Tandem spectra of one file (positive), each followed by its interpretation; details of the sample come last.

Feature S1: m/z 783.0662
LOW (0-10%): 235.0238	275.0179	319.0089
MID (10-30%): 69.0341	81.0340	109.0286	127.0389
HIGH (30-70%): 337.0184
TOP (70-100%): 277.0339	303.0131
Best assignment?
The ion is C34H23O22+. Class: Tannins. Estimated probability 0.99. Elutes at 241 s.
Peaks:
m/z 69.0341 C4H5O+
m/z 81.0340 C5H5O+
m/z 109.0286 C6H5O2+
m/z 235.0238 C11H7O6+
m/z 275.0179 C13H7O7+
m/z 277.0339 C13H9O7+
m/z 337.0184 C14H9O10+

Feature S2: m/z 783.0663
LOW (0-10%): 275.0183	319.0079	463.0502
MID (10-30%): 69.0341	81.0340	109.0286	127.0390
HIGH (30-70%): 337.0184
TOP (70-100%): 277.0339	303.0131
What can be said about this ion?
The ion is C34H23O22+. Class: Tannins. Estimated probability 0.99. Elutes at 242 s.
Peaks:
m/z 69.0341 C4H5O+
m/z 81.0340 C5H5O+
m/z 109.0286 C6H5O2+
m/z 275.0183 C13H7O7+
m/z 277.0339 C13H9O7+
m/z 337.0184 C14H9O10+
m/z 463.0502 C20H15O13+

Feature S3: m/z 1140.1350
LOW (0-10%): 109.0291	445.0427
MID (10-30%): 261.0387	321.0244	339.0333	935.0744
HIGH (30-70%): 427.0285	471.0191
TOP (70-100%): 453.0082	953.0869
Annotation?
No annotation. Elutes at 242 s.

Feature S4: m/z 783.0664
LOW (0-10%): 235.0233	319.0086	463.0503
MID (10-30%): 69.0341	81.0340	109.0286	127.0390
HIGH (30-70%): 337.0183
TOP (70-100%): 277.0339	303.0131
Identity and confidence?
The ion is C34H23O22+. Class: Tannins. Estimated probability 0.99. Elutes at 243 s.
Peaks:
m/z 69.0341 C4H5O+
m/z 81.0340 C5H5O+
m/z 109.0286 C6H5O2+
m/z 235.0233 C11H7O6+
m/z 277.0339 C13H9O7+
m/z 337.0183 C14H9O10+
m/z 463.0503 C20H15O13+

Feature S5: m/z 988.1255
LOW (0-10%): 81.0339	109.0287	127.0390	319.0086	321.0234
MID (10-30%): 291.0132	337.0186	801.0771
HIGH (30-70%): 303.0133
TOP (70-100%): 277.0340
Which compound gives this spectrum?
Ion C41H34NO28+, likely [M+NH4]+ of C41H30O28; structure open. Class: Tannins. Estimated probability 0.96. Elutes at 244 s.
Chance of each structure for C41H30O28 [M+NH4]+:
O=C(O)CC1C(=O)OC2C3COC(=O)c4cc(O)c(O)c(O)c4-c4c(cc(O)c(O)c4O)C(=O)OC2C(OC(=O)c2cc(O)c(O)c4c2C1C(O)(C(=O)O)O4)C(OC(=O)c1cc(O)c(O)c(O)c1)O3 (16%)
O=C1CC2(O)OC(=O)C(OC1=O)C2c1c(C(=O)OC2C(OC(=O)c3cc(O)c(O)c(O)c3)OC3COC(=O)c4cc(O)c(O)c(O)c4-c4c(cc(O)c(O)c4O)C(=O)OC2C3O)cc(O)c(O)c1O (7%)
O=C(O)C=C(C(=O)OC1C2COC(=O)c3cc(O)c(O)c(O)c3-c3c(cc(O)c(O)c3O)C(=O)OC1C(O)C(OC(=O)c1cc(O)c(O)c(O)c1)O2)C1c2c(cc(O)c(O)c2O)C(=O)OC1C(=O)O (5%)
O=C(O)CC1(O)C(=O)OC2C3COC(=O)c4cc(O)c(O)c(O)c4-c4c(cc(O)c(O)c4O)C(=O)OC2C(OC(=O)c2cc(O)c(O)c4c2C1C(O)C(=O)O4)C(OC(=O)c1cc(O)c(O)c(O)c1)O3 (4%)
O=C(O)CC12Oc3c(O)c(O)cc(C(=O)OC4C5COC(=O)c6cc(O)c(O)c(O)c6-c6c(cc(O)c(O)c6O)C(=O)OC4C(O)C(OC(=O)c4cc(O)c(O)c(O)c4)O5)c3C1C(C(=O)O)OC2=O (3%)
not listed (65%)
Peaks:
m/z 81.0339 C5H5O+
m/z 109.0287 C6H5O2+
m/z 277.0340 C13H9O7+
m/z 291.0132 C13H7O8+
m/z 321.0234 C14H9O9+
m/z 337.0186 C14H9O10+
m/z 801.0771 C34H25O23+

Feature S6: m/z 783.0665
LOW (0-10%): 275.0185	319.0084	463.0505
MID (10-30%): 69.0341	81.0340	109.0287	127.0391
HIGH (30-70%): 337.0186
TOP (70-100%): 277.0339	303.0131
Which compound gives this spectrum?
The ion is C34H23O22+. Class: Tannins. Estimated probability 0.99. Elutes at 244 s.
Peaks:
m/z 69.0341 C4H5O+
m/z 81.0340 C5H5O+
m/z 109.0287 C6H5O2+
m/z 275.0185 C13H7O7+
m/z 277.0339 C13H9O7+
m/z 337.0186 C14H9O10+
m/z 463.0505 C20H15O13+

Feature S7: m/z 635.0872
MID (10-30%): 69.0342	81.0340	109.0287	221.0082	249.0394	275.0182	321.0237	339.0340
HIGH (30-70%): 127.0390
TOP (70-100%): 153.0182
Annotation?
The ion is C27H23O18+. Estimated probability 0.99. Elutes at 245 s.
Peaks:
m/z 69.0342 C4H5O+
m/z 81.0340 C5H5O+
m/z 109.0287 C6H5O2+
m/z 153.0182 C7H5O4+
m/z 249.0394 C12H9O6+
m/z 275.0182 C13H7O7+
m/z 321.0237 C14H9O9+
m/z 339.0340 C14H11O10+

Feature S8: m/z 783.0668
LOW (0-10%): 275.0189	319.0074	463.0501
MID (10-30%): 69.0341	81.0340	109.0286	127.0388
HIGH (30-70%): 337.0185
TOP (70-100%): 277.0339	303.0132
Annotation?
The ion is C34H23O22+. Class: Tannins. Estimated probability 0.99. Elutes at 246 s.
Peaks:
m/z 69.0341 C4H5O+
m/z 81.0340 C5H5O+
m/z 109.0286 C6H5O2+
m/z 275.0189 C13H7O7+
m/z 277.0339 C13H9O7+
m/z 337.0185 C14H9O10+
m/z 463.0501 C20H15O13+

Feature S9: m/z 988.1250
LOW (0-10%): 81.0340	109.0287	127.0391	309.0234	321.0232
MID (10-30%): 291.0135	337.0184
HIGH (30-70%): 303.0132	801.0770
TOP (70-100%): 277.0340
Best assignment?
Ion C41H34NO28+, likely [M+NH4]+ of C41H30O28; structure open. Class: Tannins. Estimated probability 0.96. Elutes at 246 s.
Chance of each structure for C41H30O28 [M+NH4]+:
O=C(O)CC1C(=O)OC2C3COC(=O)c4cc(O)c(O)c(O)c4-c4c(cc(O)c(O)c4O)C(=O)OC2C(OC(=O)c2cc(O)c(O)c4c2C1C(O)(C(=O)O)O4)C(OC(=O)c1cc(O)c(O)c(O)c1)O3 (16%)
O=C1CC2(O)OC(=O)C(OC1=O)C2c1c(C(=O)OC2C(OC(=O)c3cc(O)c(O)c(O)c3)OC3COC(=O)c4cc(O)c(O)c(O)c4-c4c(cc(O)c(O)c4O)C(=O)OC2C3O)cc(O)c(O)c1O (7%)
O=C(O)C=C(C(=O)OC1C2COC(=O)c3cc(O)c(O)c(O)c3-c3c(cc(O)c(O)c3O)C(=O)OC1C(O)C(OC(=O)c1cc(O)c(O)c(O)c1)O2)C1c2c(cc(O)c(O)c2O)C(=O)OC1C(=O)O (5%)
O=C(O)CC1(O)C(=O)OC2C3COC(=O)c4cc(O)c(O)c(O)c4-c4c(cc(O)c(O)c4O)C(=O)OC2C(OC(=O)c2cc(O)c(O)c4c2C1C(O)C(=O)O4)C(OC(=O)c1cc(O)c(O)c(O)c1)O3 (4%)
O=C(O)CC12Oc3c(O)c(O)cc(C(=O)OC4C5COC(=O)c6cc(O)c(O)c(O)c6-c6c(cc(O)c(O)c6O)C(=O)OC4C(O)C(OC(=O)c4cc(O)c(O)c(O)c4)O5)c3C1C(C(=O)O)OC2=O (3%)
not listed (65%)
Peaks:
m/z 81.0340 C5H5O+
m/z 109.0287 C6H5O2+
m/z 277.0340 C13H9O7+
m/z 291.0135 C13H7O8+
m/z 321.0232 C14H9O9+
m/z 337.0184 C14H9O10+
m/z 801.0770 C34H25O23+

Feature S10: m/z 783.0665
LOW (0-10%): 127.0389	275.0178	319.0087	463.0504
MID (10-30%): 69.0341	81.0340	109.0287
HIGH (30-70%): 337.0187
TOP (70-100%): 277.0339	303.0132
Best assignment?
The ion is C34H23O22+. Class: Tannins. Estimated probability 0.99. Elutes at 247 s.
Peaks:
m/z 69.0341 C4H5O+
m/z 81.0340 C5H5O+
m/z 109.0287 C6H5O2+
m/z 275.0178 C13H7O7+
m/z 277.0339 C13H9O7+
m/z 337.0187 C14H9O10+
m/z 463.0504 C20H15O13+

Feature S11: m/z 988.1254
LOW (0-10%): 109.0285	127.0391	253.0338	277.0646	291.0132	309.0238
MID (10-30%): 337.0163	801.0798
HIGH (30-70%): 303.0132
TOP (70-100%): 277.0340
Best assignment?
Ion C41H34NO28+, likely [M+NH4]+ of C41H30O28; structure open. Class: Tannins. Estimated probability 0.96. Elutes at 248 s.
Chance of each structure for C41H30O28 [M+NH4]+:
O=C(O)CC1C(=O)OC2C3COC(=O)c4cc(O)c(O)c(O)c4-c4c(cc(O)c(O)c4O)C(=O)OC2C(OC(=O)c2cc(O)c(O)c4c2C1C(O)(C(=O)O)O4)C(OC(=O)c1cc(O)c(O)c(O)c1)O3 (16%)
O=C1CC2(O)OC(=O)C(OC1=O)C2c1c(C(=O)OC2C(OC(=O)c3cc(O)c(O)c(O)c3)OC3COC(=O)c4cc(O)c(O)c(O)c4-c4c(cc(O)c(O)c4O)C(=O)OC2C3O)cc(O)c(O)c1O (7%)
O=C(O)C=C(C(=O)OC1C2COC(=O)c3cc(O)c(O)c(O)c3-c3c(cc(O)c(O)c3O)C(=O)OC1C(O)C(OC(=O)c1cc(O)c(O)c(O)c1)O2)C1c2c(cc(O)c(O)c2O)C(=O)OC1C(=O)O (5%)
O=C(O)CC1(O)C(=O)OC2C3COC(=O)c4cc(O)c(O)c(O)c4-c4c(cc(O)c(O)c4O)C(=O)OC2C(OC(=O)c2cc(O)c(O)c4c2C1C(O)C(=O)O4)C(OC(=O)c1cc(O)c(O)c(O)c1)O3 (4%)
O=C(O)CC12Oc3c(O)c(O)cc(C(=O)OC4C5COC(=O)c6cc(O)c(O)c(O)c6-c6c(cc(O)c(O)c6O)C(=O)OC4C(O)C(OC(=O)c4cc(O)c(O)c(O)c4)O5)c3C1C(C(=O)O)OC2=O (3%)
not listed (65%)
Peaks:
m/z 109.0285 C6H5O2+
m/z 253.0338 C11H9O7+
m/z 277.0340 C13H9O7+
m/z 291.0132 C13H7O8+
m/z 309.0238 C13H9O9+
m/z 801.0798 C34H25O23+

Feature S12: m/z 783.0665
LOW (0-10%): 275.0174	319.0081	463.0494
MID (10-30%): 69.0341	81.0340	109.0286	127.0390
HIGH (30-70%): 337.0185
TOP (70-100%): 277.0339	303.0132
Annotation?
The ion is C34H23O22+. Class: Tannins. Estimated probability 0.99. Elutes at 248 s.
Peaks:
m/z 69.0341 C4H5O+
m/z 81.0340 C5H5O+
m/z 109.0286 C6H5O2+
m/z 277.0339 C13H9O7+
m/z 337.0185 C14H9O10+
m/z 463.0494 C20H15O13+

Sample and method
Organism: Boswellia sacra
MS platform: Orbitrap Fusion
Material: flower
Setting: botanical garden, adult live plants
Study: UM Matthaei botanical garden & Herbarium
Keywords: Plant peptides
